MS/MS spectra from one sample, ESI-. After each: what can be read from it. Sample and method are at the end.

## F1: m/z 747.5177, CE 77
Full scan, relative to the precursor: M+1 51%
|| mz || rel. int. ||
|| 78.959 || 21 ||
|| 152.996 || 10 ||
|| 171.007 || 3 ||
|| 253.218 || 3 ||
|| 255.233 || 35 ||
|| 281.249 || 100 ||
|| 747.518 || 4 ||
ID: [M-H]- of PG 16:0_18:1, C40H77O10P (rule-based lipid annotation). RT 168 s.
Annotated peaks: 78.959 = O3P-; 152.996 = C3H6O5P-; 255.233 = C16H31O2-; 281.249 = C18H33O2-; 747.518 = C40H76O10P- (precursor)

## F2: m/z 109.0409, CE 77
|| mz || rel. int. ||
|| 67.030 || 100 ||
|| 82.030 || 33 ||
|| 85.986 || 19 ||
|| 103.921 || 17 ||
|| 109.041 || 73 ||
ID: Ion C5H5N2O-, likely [M-H]- of C5H6N2O; structure open. Estimated probability 0.99. RT 168 s.
Possible structures for C5H6N2O [M-H]- (probability): 1-Acetylimidazole, CC(=O)n1ccnc1 34%; N-(1-cyanoethenyl)acetamide, C=C(C#N)NC(C)=O 3%; other 63%
Annotated peaks: 67.030 = C3H3N2- (C2H2O lost); 82.030 = C4H4NO- (HCN lost); 109.041 = C5H5N2O- (precursor)

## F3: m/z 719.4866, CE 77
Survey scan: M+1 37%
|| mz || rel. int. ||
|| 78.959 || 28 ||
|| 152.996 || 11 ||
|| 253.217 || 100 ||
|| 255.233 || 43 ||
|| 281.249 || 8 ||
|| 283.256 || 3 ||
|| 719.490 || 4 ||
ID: Lipid: PG 16:0_16:1 (C38H73O10P, [M-H]-). RT 169 s.
Annotated peaks: 78.959 = O3P-; 152.996 = C3H6O5P-; 253.217 = C16H29O2-; 255.233 = C16H31O2-; 281.249 = C18H33O2-; 719.490 = C38H72O10P- (precursor)

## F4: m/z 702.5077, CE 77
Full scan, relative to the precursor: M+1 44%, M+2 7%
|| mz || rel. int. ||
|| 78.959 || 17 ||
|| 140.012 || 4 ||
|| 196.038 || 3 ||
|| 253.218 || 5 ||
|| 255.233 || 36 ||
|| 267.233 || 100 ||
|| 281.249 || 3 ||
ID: [M-H]- of PE 16:0_17:1, C38H74NO8P (rule-based lipid annotation). RT 169 s.
Annotated peaks: 78.959 = O3P-; 140.012 = C2H7NO4P-; 253.218 = C16H29O2-; 255.233 = C16H31O2-; 267.233 = C17H31O2-

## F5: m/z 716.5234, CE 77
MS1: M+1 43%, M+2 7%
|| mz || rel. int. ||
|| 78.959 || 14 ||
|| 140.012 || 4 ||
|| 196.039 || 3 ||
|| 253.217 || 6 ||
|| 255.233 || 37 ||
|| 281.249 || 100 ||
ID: Fragments are those of a phosphatidylethanolamine. Mass fits PE 16:0_18:1, C39H76NO8P, as [M-H]-. Chain lengths come from the fragments; sn-positions and double-bond positions are open. RT 170 s.
Annotated peaks: 78.959 = O3P-; 140.012 = C2H7NO4P-; 253.217 = C16H29O2-; 255.233 = C16H31O2-; 281.249 = C18H33O2-

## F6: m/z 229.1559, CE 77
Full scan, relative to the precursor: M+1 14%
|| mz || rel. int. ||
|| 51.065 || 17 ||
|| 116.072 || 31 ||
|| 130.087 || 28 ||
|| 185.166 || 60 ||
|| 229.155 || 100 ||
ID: Ion C11H21N2O3-, likely [M-H]- of C11H22N2O3; structure open. Class: Carboxylic acids and derivatives. Estimated probability 0.99. RT 170 s.
Possible structures for C11H22N2O3 [M-H]- (probability): Valylleucine, CC(C)CC(NC(=O)C(N)C(C)C)C(=O)O 24%; ValylIsoleucine, CCC(C)C(NC(=O)C(N)C(C)C)C(=O)O 15%; Leucylvaline, CC(C)CC(N)C(=O)NC(C(=O)O)C(C)C 3%; other 58%
Annotated peaks: 116.072 = C5H10NO2- (C6H11NO lost); 130.087 = C6H12NO2- (C5H9NO lost); 185.166 = C10H21N2O- (CO2 lost); 229.155 = C11H21N2O3- (precursor)

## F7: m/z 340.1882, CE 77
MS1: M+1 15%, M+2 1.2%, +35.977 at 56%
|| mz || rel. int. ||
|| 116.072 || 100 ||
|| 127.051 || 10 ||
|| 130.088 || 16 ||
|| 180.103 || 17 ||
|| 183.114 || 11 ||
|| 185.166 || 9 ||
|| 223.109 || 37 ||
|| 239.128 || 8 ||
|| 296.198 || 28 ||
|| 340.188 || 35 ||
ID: Ion formula C16H26N3O5-; adduct and structure open. Estimated probability 0.99. RT 170 s.
Annotated peaks: 116.072 = C5H10NO2-; 127.051 = C5H7N2O2-; 130.088 = C6H12NO2-; 180.103 = C10H14NO2- (C6H12N2O3 lost); 183.114 = C9H15N2O2- (C7H11NO3 lost); 185.166 = C10H21N2O- (C6H5NO4 lost); 223.109 = C11H15N2O3- (C5H11NO2 lost); 239.128 = C13H19O4- (C3H7N3O lost); 296.198 = C15H26N3O3- (CO2 lost); 340.188 = C16H26N3O5- (precursor)

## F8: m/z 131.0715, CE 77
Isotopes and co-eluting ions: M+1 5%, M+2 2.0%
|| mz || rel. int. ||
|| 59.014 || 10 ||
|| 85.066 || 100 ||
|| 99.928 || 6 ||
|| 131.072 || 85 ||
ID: Ion formula C6H11O3-; adduct and structure open. Estimated probability 0.99. RT 171 s.
Annotated peaks: 59.014 = C2H3O2- (C4H8O lost); 85.066 = C5H9O- (CH2O2 lost); 131.072 = C6H11O3- (precursor)

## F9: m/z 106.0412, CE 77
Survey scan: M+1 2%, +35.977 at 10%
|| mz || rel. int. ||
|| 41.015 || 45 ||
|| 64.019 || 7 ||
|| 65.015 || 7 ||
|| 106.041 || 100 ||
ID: Ion C5H4N3-, likely [M-H]- of C5H5N3; structure open. Estimated probability 0.90. RT 171 s.
Possible structures for C5H5N3 [M-H]- (probability): 5-ethynyl-1H-imidazol-2-amine, C#Cc1cnc(N)[nH]1 11%; CC(CC#N)=NC#N (in silico) 4%; other 85%
Annotated peaks: 64.019 = C4H2N- (CH2N2 lost); 65.015 = C3HN2- (C2H3N lost); 106.041 = C5H4N3- (precursor)

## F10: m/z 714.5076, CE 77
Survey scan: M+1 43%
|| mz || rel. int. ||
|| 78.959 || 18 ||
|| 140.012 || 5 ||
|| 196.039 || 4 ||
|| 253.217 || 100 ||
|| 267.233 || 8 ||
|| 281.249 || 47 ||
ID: Level 3: PE 16:1_18:1 | C39H74NO8P | [M-H]-. RT 171 s.
Annotated peaks: 78.959 = O3P-; 140.012 = C2H7NO4P-; 196.039 = C5H11NO5P-; 253.217 = C16H29O2-; 267.233 = C17H31O2-; 281.249 = C18H33O2-

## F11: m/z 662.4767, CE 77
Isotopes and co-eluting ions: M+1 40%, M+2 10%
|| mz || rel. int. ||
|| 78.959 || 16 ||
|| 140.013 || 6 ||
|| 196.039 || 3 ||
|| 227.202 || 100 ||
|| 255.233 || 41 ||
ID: [M-H]- of PE 14:0_16:0, C35H70NO8P (rule-based lipid annotation). RT 171 s.
Annotated peaks: 78.959 = O3P-; 140.013 = C2H7NO4P-; 227.202 = C14H27O2-; 255.233 = C16H31O2-

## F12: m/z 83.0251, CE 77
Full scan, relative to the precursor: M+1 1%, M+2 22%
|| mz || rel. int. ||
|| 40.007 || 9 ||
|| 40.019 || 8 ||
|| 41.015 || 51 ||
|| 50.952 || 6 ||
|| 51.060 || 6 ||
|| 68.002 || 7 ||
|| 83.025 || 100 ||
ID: Ion C3H3N2O-, likely [M-H]- of C3H4N2O; structure open. Estimated probability 0.97. RT 172 s.
Possible structures for C3H4N2O [M-H]- (probability): N-cyanoacetamide, CC(=O)NC#N 43%; other 57%
Annotated peaks: 40.019 = C2H2N- (HNCO lost); 68.002 = C2N2O-•; 83.025 = C3H3N2O- (precursor)

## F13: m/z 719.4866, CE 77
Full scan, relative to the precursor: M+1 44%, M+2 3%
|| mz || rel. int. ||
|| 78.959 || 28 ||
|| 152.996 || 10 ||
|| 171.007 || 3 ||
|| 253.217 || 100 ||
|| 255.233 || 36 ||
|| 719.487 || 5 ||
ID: Fragments are those of a phosphatidylglycerol (or its isomer BMP). Mass fits PG 16:0_16:1, C38H73O10P, as [M-H]-. RT 172 s.
Annotated peaks: 78.959 = O3P-; 152.996 = C3H6O5P-; 253.217 = C16H29O2-; 255.233 = C16H31O2-; 719.487 = C38H72O10P- (precursor)

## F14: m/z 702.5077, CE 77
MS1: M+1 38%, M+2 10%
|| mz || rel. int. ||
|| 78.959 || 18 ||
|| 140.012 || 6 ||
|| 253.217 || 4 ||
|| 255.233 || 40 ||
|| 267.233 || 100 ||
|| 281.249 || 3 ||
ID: [M-H]- of PE 16:0_17:1, C38H74NO8P (rule-based lipid annotation). RT 173 s.
Annotated peaks: 78.959 = O3P-; 140.012 = C2H7NO4P-; 253.217 = C16H29O2-; 255.233 = C16H31O2-; 267.233 = C17H31O2-

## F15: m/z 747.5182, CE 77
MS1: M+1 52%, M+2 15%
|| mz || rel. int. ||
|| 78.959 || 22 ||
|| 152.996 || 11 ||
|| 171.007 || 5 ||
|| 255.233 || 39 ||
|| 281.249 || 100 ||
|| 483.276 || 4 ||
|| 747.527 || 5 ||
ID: phosphatidylglycerol (or its isomer BMP); PG 16:0_18:1; C40H77O10P; [M-H]-. RT 173 s.
Annotated peaks: 78.959 = O3P-; 152.996 = C3H6O5P-; 171.007 = C3H8O6P-; 255.233 = C16H31O2-; 281.249 = C18H33O2-; 747.527 = C40H76O10P- (precursor)

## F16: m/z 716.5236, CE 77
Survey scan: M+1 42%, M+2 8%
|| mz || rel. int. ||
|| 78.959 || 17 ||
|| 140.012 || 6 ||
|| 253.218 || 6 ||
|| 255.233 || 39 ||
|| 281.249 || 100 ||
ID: [M-H]- of PE 16:0_18:1, C39H76NO8P (rule-based lipid annotation). RT 173 s.
Annotated peaks: 78.959 = O3P-; 140.012 = C2H7NO4P-; 253.218 = C16H29O2-; 255.233 = C16H31O2-; 281.249 = C18H33O2-

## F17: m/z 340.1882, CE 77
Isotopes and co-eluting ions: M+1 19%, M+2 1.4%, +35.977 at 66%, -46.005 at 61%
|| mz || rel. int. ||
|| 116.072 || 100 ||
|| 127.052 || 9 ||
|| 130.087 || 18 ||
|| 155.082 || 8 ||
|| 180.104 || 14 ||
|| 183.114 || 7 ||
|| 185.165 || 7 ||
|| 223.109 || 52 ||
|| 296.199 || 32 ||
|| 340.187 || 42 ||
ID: Ion formula C16H26N3O5-; adduct and structure open. Estimated probability 0.99. RT 173 s.
Annotated peaks: 116.072 = C5H10NO2-; 127.052 = C5H7N2O2-; 130.087 = C6H12NO2-; 155.082 = C7H11N2O2- (C9H15NO3 lost); 180.104 = C10H14NO2- (C6H12N2O3 lost); 183.114 = C9H15N2O2- (C7H11NO3 lost); 185.165 = C10H21N2O- (C6H5NO4 lost); 223.109 = C11H15N2O3- (C5H11NO2 lost); 296.199 = C15H26N3O3- (CO2 lost); 340.187 = C16H26N3O5- (precursor)

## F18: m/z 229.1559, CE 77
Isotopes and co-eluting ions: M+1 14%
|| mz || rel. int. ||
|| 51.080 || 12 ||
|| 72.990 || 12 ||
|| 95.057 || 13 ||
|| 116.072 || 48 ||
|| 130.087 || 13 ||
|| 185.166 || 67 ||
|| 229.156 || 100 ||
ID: Ion C11H21N2O3-, likely [M-H]- of C11H22N2O3; structure open. Class: Carboxylic acids and derivatives. Estimated probability 0.97. RT 174 s.
Possible structures for C11H22N2O3 [M-H]- (probability): Valylleucine, CC(C)CC(NC(=O)C(N)C(C)C)C(=O)O 24%; ValylIsoleucine, CCC(C)C(NC(=O)C(N)C(C)C)C(=O)O 15%; Leucylvaline, CC(C)CC(N)C(=O)NC(C(=O)O)C(C)C 3%; other 58%
Annotated peaks: 116.072 = C5H10NO2- (C6H11NO lost); 130.087 = C6H12NO2- (C5H9NO lost); 185.166 = C10H21N2O- (CO2 lost); 229.156 = C11H21N2O3- (precursor)

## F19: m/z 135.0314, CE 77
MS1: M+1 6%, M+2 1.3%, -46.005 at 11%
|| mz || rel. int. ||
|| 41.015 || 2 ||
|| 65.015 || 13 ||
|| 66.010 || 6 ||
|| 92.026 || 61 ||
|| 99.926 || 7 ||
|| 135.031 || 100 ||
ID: Ion formula C5H3N4O-; adduct and structure open. Class: Imidazopyrimidines. Estimated probability 1.00. RT 174 s.
Annotated peaks: 65.015 = C3HN2- (C2H2N2O lost); 92.026 = C4H2N3- (HNCO lost); 135.031 = C5H3N4O- (precursor)

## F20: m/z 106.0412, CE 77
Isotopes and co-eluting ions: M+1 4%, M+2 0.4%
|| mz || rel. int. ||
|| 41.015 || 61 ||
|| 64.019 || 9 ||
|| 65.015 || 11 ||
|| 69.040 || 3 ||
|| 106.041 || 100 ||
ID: Ion C5H4N3-, likely [M-H]- of C5H5N3; structure open. Estimated probability 0.90. RT 175 s.
Possible structures for C5H5N3 [M-H]- (probability): 5-ethynyl-1H-imidazol-2-amine, C#Cc1cnc(N)[nH]1 11%; CC(CC#N)=NC#N (in silico) 4%; other 85%
Annotated peaks: 64.019 = C4H2N- (CH2N2 lost); 65.015 = C3HN2- (C2H3N lost); 106.041 = C5H4N3- (precursor)

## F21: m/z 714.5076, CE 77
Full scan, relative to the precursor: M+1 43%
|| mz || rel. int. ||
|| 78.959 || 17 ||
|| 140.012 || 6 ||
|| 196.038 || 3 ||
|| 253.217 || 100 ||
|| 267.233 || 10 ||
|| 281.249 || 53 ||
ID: Head-group and chain ions give phosphatidylethanolamine: PE 16:1_18:1, C39H74NO8P, [M-H]-. RT 175 s.
Annotated peaks: 78.959 = O3P-; 140.012 = C2H7NO4P-; 253.217 = C16H29O2-; 267.233 = C17H31O2-; 281.249 = C18H33O2-

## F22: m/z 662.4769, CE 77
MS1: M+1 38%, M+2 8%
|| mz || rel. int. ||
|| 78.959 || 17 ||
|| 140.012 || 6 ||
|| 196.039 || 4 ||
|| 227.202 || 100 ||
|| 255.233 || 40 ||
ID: Level 3: PE 14:0_16:0 | C35H70NO8P | [M-H]-. RT 175 s.
Annotated peaks: 78.959 = O3P-; 140.012 = C2H7NO4P-; 227.202 = C14H27O2-; 255.233 = C16H31O2-

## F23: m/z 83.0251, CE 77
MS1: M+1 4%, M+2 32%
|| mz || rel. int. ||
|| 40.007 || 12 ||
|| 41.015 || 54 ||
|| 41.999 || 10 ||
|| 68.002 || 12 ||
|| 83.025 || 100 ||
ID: Ion C3H3N2O-, likely [M-H]- of C3H4N2O; structure open. Estimated probability 0.98. RT 175 s.
Possible structures for C3H4N2O [M-H]- (probability): N-cyanoacetamide, CC(=O)NC#N 43%; other 57%
Annotated peaks: 41.999 = CNO- (C2H3N lost); 68.002 = C2N2O-•; 83.025 = C3H3N2O- (precursor)

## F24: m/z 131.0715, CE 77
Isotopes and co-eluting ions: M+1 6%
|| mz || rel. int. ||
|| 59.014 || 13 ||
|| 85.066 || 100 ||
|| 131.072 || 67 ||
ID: Ion formula C6H11O3-; adduct and structure open. Estimated probability 0.99. RT 175 s.
Annotated peaks: 59.014 = C2H3O2- (C4H8O lost); 85.066 = C5H9O- (CH2O2 lost); 131.072 = C6H11O3- (precursor)

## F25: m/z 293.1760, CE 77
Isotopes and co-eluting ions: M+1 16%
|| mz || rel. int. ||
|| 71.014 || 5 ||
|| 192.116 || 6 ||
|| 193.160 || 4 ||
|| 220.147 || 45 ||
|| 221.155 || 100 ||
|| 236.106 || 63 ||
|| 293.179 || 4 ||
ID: No annotation. RT 176 s.

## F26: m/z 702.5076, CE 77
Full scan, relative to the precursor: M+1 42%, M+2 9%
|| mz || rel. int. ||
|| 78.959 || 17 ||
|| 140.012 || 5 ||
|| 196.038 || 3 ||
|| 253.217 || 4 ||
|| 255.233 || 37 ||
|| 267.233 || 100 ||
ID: PE 16:0_17:1, C38H74NO8P, [M-H]-; phosphatidylethanolamine by its class-specific fragments. RT 177 s.
Annotated peaks: 78.959 = O3P-; 140.012 = C2H7NO4P-; 253.217 = C16H29O2-; 255.233 = C16H31O2-; 267.233 = C17H31O2-

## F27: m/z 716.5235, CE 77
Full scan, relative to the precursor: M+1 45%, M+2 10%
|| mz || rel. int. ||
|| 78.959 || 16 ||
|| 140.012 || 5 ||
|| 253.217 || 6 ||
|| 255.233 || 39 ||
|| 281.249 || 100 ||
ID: Level 3: PE 16:0_18:1 | C39H76NO8P | [M-H]-. Double-bond positions are not determined. RT 177 s.
Annotated peaks: 78.959 = O3P-; 140.012 = C2H7NO4P-; 253.217 = C16H29O2-; 255.233 = C16H31O2-; 281.249 = C18H33O2-

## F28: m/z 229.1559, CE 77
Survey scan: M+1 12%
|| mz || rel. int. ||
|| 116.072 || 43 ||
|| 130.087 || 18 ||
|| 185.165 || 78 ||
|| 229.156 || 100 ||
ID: Ion C11H21N2O3-, likely [M-H]- of C11H22N2O3; structure open. Estimated probability 1.00. RT 177 s.
Possible structures for C11H22N2O3 [M-H]- (probability): Valylleucine, CC(C)CC(NC(=O)C(N)C(C)C)C(=O)O 24%; ValylIsoleucine, CCC(C)C(NC(=O)C(N)C(C)C)C(=O)O 15%; Leucylvaline, CC(C)CC(N)C(=O)NC(C(=O)O)C(C)C 3%; other 58%
Annotated peaks: 116.072 = C5H10NO2- (C6H11NO lost); 130.087 = C6H12NO2- (C5H9NO lost); 185.165 = C10H21N2O- (CO2 lost); 229.156 = C11H21N2O3- (precursor)

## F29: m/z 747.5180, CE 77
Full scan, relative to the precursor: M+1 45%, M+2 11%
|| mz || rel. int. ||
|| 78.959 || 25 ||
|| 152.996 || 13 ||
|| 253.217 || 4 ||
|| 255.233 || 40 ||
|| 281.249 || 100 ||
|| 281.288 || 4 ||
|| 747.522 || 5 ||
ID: [M-H]- of PG 16:0_18:1, C40H77O10P (rule-based lipid annotation). RT 177 s.
Annotated peaks: 78.959 = O3P-; 152.996 = C3H6O5P-; 255.233 = C16H31O2-; 281.249 = C18H33O2-; 747.522 = C40H76O10P- (precursor)

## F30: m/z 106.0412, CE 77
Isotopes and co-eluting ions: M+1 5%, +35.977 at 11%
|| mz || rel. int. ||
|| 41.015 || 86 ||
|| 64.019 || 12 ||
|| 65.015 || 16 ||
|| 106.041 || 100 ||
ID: Ion C5H4N3-, likely [M-H]- of C5H5N3; structure open. Estimated probability 0.90. RT 178 s.
Possible structures for C5H5N3 [M-H]- (probability): 5-ethynyl-1H-imidazol-2-amine, C#Cc1cnc(N)[nH]1 11%; CC(CC#N)=NC#N (in silico) 4%; other 85%
Annotated peaks: 64.019 = C4H2N- (CH2N2 lost); 65.015 = C3HN2- (C2H3N lost); 106.041 = C5H4N3- (precursor)

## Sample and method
Species: Escherichia coli
Acquired on: Thermo Orbitrap Exploris 240
Sample metadata: strain: clinical isolate; material: bacterial cell pellet; dose: 4x MIC; time: 2 h; treatment: 4MIC CZA - 0MIC TGC; timepoint: 2h
Study: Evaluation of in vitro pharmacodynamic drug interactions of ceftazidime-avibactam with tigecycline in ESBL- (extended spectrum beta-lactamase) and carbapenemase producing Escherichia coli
